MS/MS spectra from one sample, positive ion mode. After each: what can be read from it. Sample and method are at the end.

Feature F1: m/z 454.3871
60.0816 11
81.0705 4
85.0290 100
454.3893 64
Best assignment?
Ion formula C27H52NO4+; adduct and structure open. Class: Fatty Acyls. RT = 298 s.
Annotated peaks: m/z 60.0816 C3H10N+ | m/z 81.0705 C6H9+ | m/z 85.0290 C4H5O2+ | m/z 454.3893 C27H52NO4+ (precursor)

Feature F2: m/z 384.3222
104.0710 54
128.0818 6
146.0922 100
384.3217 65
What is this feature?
Ion C21H42N3O3+, likely [M+H]+ of C21H41N3O3; structure open. RT = 303 s.
Annotated peaks: m/z 104.0710 C4H10NO2+ | m/z 128.0818 C5H10N3O+ | m/z 146.0922 C5H12N3O2+ | m/z 384.3217 C21H42N3O3+ (precursor)
Possible structures for C21H41N3O3 [M+H]+ (probability): CCCCCCCCCCCCCCCC(=O)NC(=N)N(C)CC(=O)OC (in silico), p=0.15 | not listed, p=0.85

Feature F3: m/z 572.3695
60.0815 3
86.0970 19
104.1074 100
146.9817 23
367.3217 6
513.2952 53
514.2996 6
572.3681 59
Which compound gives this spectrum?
Ion C28H56NNaO7P+, likely [M+Na]+ of C28H56NO7P; structure open. RT = 305 s.
Annotated peaks: m/z 86.0970 C5H12N+ | m/z 104.1074 C5H14NO+ | m/z 146.9817 C2H5NaO4P+ | m/z 367.3217 C23H43O3+ | m/z 513.2952 C25H47NaO7P+ (C3H9N lost) | m/z 572.3681 C28H56NNaO7P+ (precursor)

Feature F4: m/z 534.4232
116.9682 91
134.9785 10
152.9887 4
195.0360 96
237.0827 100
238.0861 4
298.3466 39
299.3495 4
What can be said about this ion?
No confident match or formula. RT = 308 s

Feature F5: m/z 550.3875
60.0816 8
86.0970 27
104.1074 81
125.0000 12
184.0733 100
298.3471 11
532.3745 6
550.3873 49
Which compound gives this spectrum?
Lipid: LPC 20:1 (C28H56NO7P, [M+H]+). The chain is known only by its carbons and double bonds. RT = 310 s.
Annotated peaks: m/z 60.0816 C3H10N+ | m/z 86.0970 C5H12N+ | m/z 104.1074 C5H14NO+ | m/z 125.0000 C2H6O4P+ | m/z 184.0733 C5H15NO4P+ | m/z 298.3471 C20H44N+ | m/z 550.3873 C28H57NO7P+ (precursor)

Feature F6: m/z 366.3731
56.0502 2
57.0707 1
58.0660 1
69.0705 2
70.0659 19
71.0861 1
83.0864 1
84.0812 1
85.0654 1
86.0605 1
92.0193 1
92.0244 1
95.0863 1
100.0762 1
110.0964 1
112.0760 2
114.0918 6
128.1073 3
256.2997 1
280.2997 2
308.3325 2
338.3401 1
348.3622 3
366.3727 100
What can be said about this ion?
Ion formula C24H48NO+; adduct and structure open. RT = 312 s.
Annotated peaks: m/z 56.0502 C3H6N+ | m/z 57.0707 C4H9+ | m/z 58.0660 C3H8N+ | m/z 69.0705 C5H9+ | m/z 70.0659 C4H8N+ | m/z 71.0861 C5H11+ | m/z 100.0762 C5H10NO+ | m/z 112.0760 C6H10NO+ | m/z 114.0918 C6H12NO+ | m/z 128.1073 C7H14NO+ | m/z 308.3325 C21H42N+ (C3H6O lost) | m/z 366.3727 C24H48NO+ (precursor)

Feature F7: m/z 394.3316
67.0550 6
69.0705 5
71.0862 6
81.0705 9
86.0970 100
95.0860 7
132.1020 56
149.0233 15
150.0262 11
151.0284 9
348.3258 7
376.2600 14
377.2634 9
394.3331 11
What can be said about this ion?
Tentative: FA 18:2 amide of leucine (C24H43NO3, [M+H]+). RT = 313 s.
Annotated peaks: m/z 67.0550 C5H7+ | m/z 69.0705 C5H9+ | m/z 71.0862 C5H11+ | m/z 81.0705 C6H9+ | m/z 86.0970 C5H12N+ | m/z 95.0860 C7H11+ | m/z 132.1020 C6H14NO2+ | m/z 394.3331 C24H44NO3+ (precursor)

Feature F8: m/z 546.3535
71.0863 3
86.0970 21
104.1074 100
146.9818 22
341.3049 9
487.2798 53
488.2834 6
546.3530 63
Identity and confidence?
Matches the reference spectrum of LPC 18:0: C26H54NO7P, ion [M+Na]+. RT = 314 s.
Annotated peaks: m/z 71.0863 C5H11+ | m/z 86.0970 C5H12N+ | m/z 104.1074 C5H14NO+ | m/z 146.9818 C2H5NaO4P+ | m/z 487.2798 C23H45NaO7P+ (C3H9N lost) | m/z 546.3530 C26H54NNaO7P+ (precursor)

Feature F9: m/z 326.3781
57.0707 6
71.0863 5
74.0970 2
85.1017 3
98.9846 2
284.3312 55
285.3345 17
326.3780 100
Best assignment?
Ion formula C22H48N+; adduct and structure open. RT = 315 s.
Annotated peaks: m/z 57.0707 C4H9+ | m/z 71.0863 C5H11+ | m/z 85.1017 C6H13+ | m/z 284.3312 C19H42N+ (C3H6 lost) | m/z 326.3780 C22H48N+ (precursor)

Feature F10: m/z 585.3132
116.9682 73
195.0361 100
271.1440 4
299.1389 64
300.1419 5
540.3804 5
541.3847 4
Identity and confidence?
No confident match or formula. RT = 316 s

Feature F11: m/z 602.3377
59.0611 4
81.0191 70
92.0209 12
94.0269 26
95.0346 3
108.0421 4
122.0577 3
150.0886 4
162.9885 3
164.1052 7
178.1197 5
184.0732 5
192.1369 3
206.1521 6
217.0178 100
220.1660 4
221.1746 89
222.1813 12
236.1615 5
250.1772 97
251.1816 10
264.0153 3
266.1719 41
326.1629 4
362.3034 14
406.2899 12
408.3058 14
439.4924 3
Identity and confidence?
No confident match or formula. RT = 325 s

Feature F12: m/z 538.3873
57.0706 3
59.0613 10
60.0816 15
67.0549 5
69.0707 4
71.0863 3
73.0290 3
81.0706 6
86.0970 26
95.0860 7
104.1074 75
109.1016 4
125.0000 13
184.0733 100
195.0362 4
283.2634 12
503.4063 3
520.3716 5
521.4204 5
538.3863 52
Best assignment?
Level 3: LPC 19:0 | C27H56NO7P | [M+H]+. RT = 327 s.
Annotated peaks: m/z 60.0816 C3H10N+ | m/z 67.0549 C5H7+ | m/z 81.0706 C6H9+ | m/z 86.0970 C5H12N+ | m/z 95.0860 C7H11+ | m/z 104.1074 C5H14NO+ | m/z 125.0000 C2H6O4P+ | m/z 184.0733 C5H15NO4P+ | m/z 283.2634 C18H35O2+ | m/z 538.3863 C27H57NO7P+ (precursor)

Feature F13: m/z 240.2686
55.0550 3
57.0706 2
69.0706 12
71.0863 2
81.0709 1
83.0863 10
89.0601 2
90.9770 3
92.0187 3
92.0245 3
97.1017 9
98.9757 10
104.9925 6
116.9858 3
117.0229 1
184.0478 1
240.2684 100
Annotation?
Ion formula C16H34N+; adduct and structure open. RT = 328 s.
Annotated peaks: m/z 55.0550 C4H7+ (C12H27N lost) | m/z 57.0706 C4H9+ (C12H25N lost) | m/z 69.0706 C5H9+ (C11H25N lost) | m/z 71.0863 C5H11+ (C11H23N lost) | m/z 81.0709 C6H9+ (C10H25N lost) | m/z 83.0863 C6H11+ (C10H23N lost) | m/z 97.1017 C7H13+ (C9H21N lost) | m/z 240.2684 C16H34N+ (precursor)

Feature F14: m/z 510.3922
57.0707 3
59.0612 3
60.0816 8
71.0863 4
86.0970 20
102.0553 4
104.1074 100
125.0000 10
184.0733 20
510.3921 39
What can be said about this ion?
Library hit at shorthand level: LPC O-18:0 | C26H56NO6P | [M+H]+. The spectrum gives chain length, not branching or attachment site. RT = 332 s.
Annotated peaks: m/z 57.0707 C4H9+ | m/z 60.0816 C3H10N+ | m/z 71.0863 C5H11+ | m/z 86.0970 C5H12N+ | m/z 104.1074 C5H14NO+ | m/z 125.0000 C2H6O4P+ | m/z 184.0733 C5H15NO4P+ | m/z 510.3921 C26H57NO6P+ (precursor)

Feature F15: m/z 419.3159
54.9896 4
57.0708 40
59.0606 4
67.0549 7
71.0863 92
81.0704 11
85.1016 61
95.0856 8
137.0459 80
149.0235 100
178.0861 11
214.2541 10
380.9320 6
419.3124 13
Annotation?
Ion C26H43O4+, likely [M+H]+ of C26H42O4; structure open. RT = 334 s.
Annotated peaks: m/z 57.0708 C4H9+ | m/z 67.0549 C5H7+ | m/z 71.0863 C5H11+ | m/z 81.0704 C6H9+ | m/z 85.1016 C6H13+ | m/z 95.0856 C7H11+ | m/z 149.0235 C8H5O3+ | m/z 419.3124 C26H43O4+ (precursor)
Possible structures for C26H42O4 [M+H]+ (probability): Maxacalcitol, C=C1C(=CC=C2CCCC3(C)C2CCC3C(C)OCCC(C)(C)O)CC(O)CC1O, p=0.30 | Diisononyl phthalate, CC(C)CCCCCCOC(=O)c1ccccc1C(=O)OCCCCCCC(C)C, p=0.13 | Bis(3,5,5-trimethylhexyl) phthalate, CC(CCOC(=O)c1ccccc1C(=O)OCCC(C)CC(C)(C)C)CC(C)(C)C, p=0.06 | CC(C)CCCCCCCOC(=O)c1ccccc1C(=O)OCCCCCC(C)C, p=0.05 | Octyl decyl phthalate, CCCCCCCCCCOC(=O)c1ccccc1C(=O)OCCCCCCCC, p=0.04 | not listed, p=0.42

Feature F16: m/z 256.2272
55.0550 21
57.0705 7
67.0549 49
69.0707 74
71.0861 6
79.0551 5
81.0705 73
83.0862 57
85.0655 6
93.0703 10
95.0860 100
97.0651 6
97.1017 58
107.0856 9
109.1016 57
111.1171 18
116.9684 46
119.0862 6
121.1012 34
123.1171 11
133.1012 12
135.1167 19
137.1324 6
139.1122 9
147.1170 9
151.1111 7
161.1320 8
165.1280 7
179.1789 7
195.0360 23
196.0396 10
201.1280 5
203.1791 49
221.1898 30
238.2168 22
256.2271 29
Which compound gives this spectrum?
Ion formula C15H30NO2+; adduct and structure open. RT = 335 s.
Annotated peaks: m/z 55.0550 C4H7+ | m/z 57.0705 C4H9+ (C11H21NO2 lost) | m/z 67.0549 C5H7+ (C10H23NO2 lost) | m/z 69.0707 C5H9+ (C10H21NO2 lost) | m/z 71.0861 C5H11+ (C10H19NO2 lost) | m/z 79.0551 C6H7+ (C9H23NO2 lost) | m/z 81.0705 C6H9+ (C9H21NO2 lost) | m/z 83.0862 C6H11+ (C9H19NO2 lost) | m/z 85.0655 C5H9O+ (C10H21NO lost) | m/z 93.0703 C7H9+ (C8H21NO2 lost) | m/z 95.0860 C7H11+ (C8H19NO2 lost) | m/z 97.0651 C6H9O+ (C9H21NO lost) | m/z 97.1017 C7H13+ (C8H17NO2 lost) | m/z 107.0856 C8H11+ (C7H19NO2 lost) | m/z 109.1016 C8H13+ (C7H17NO2 lost) | m/z 111.1171 C8H15+ (C7H15NO2 lost) | m/z 119.0862 C9H11+ (C6H19NO2 lost) | m/z 121.1012 C9H13+ (C6H17NO2 lost) | m/z 123.1171 C9H15+ (C6H15NO2 lost) | m/z 133.1012 C10H13+ (C5H17NO2 lost) | m/z 135.1167 C10H15+ (C5H15NO2 lost) | m/z 137.1324 C10H17+ (C5H13NO2 lost) | m/z 139.1122 C9H15O+ (C6H15NO lost) | m/z 238.2168 C15H28NO+ (H2O lost) | m/z 256.2271 C15H30NO2+ (precursor)

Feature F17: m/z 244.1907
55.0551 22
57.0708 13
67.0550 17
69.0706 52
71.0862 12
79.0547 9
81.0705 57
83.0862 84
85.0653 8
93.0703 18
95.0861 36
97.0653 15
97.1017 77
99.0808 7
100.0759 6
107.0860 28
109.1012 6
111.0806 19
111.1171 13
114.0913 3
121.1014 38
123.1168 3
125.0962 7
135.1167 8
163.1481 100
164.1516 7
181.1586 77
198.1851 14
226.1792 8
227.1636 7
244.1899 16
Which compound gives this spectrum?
Ion C13H26NO3+, likely [M+H]+ of C13H25NO3; structure open. RT = 338 s.
Annotated peaks: m/z 55.0551 C4H7+ (C9H19NO3 lost) | m/z 57.0708 C4H9+ (C9H17NO3 lost) | m/z 67.0550 C5H7+ (C8H19NO3 lost) | m/z 69.0706 C5H9+ (C8H17NO3 lost) | m/z 71.0862 C5H11+ (C8H15NO3 lost) | m/z 79.0547 C6H7+ (C7H19NO3 lost) | m/z 81.0705 C6H9+ (C7H17NO3 lost) | m/z 83.0862 C6H11+ (C7H15NO3 lost) | m/z 85.0653 C5H9O+ (C8H17NO2 lost) | m/z 93.0703 C7H9+ (C6H17NO3 lost) | m/z 95.0861 C7H11+ (C6H15NO3 lost) | m/z 97.0653 C6H9O+ (C7H17NO2 lost) | m/z 97.1017 C7H13+ (C6H13NO3 lost) | m/z 99.0808 C6H11O+ (C7H15NO2 lost) | m/z 100.0759 C5H10NO+ (C8H16O2 lost) | m/z 107.0860 C8H11+ (C5H15NO3 lost) | m/z 109.1012 C8H13+ (C5H13NO3 lost) | m/z 111.0806 C7H11O+ (C6H15NO2 lost) | m/z 111.1171 C8H15+ (C5H11NO3 lost) | m/z 121.1014 C9H13+ (C4H13NO3 lost) | m/z 125.0962 C8H13O+ (C5H13NO2 lost) | m/z 135.1167 C10H15+ (C3H11NO3 lost) | m/z 163.1481 C12H19+ (CH7NO3 lost) | m/z 181.1586 C12H21O+ (CH5NO2 lost) | m/z 198.1851 C12H24NO+ (CH2O2 lost) | m/z 244.1899 C13H26NO3+ (precursor)
Possible structures for C13H25NO3 [M+H]+ (probability): 13-amino-13-oxotridecanoic acid, NC(=O)CCCCCCCCCCCC(=O)O (in silico), p=0.13 | not listed, p=0.87

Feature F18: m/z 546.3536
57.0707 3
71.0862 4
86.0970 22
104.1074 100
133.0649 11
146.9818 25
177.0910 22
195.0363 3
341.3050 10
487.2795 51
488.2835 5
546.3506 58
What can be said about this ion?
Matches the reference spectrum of LPC 18:0: C26H54NO7P, ion [M+Na]+. RT = 341 s.
Annotated peaks: m/z 57.0707 C4H9+ | m/z 71.0862 C5H11+ | m/z 86.0970 C5H12N+ | m/z 104.1074 C5H14NO+ | m/z 146.9818 C2H5NaO4P+ | m/z 546.3506 C26H54NNaO7P+ (precursor)

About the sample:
Species: Homo sapiens
MS platform: Q-Exactive MS
Study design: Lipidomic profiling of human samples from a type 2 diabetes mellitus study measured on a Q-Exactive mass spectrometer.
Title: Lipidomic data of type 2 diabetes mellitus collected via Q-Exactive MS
Tags: metabolomics
Repository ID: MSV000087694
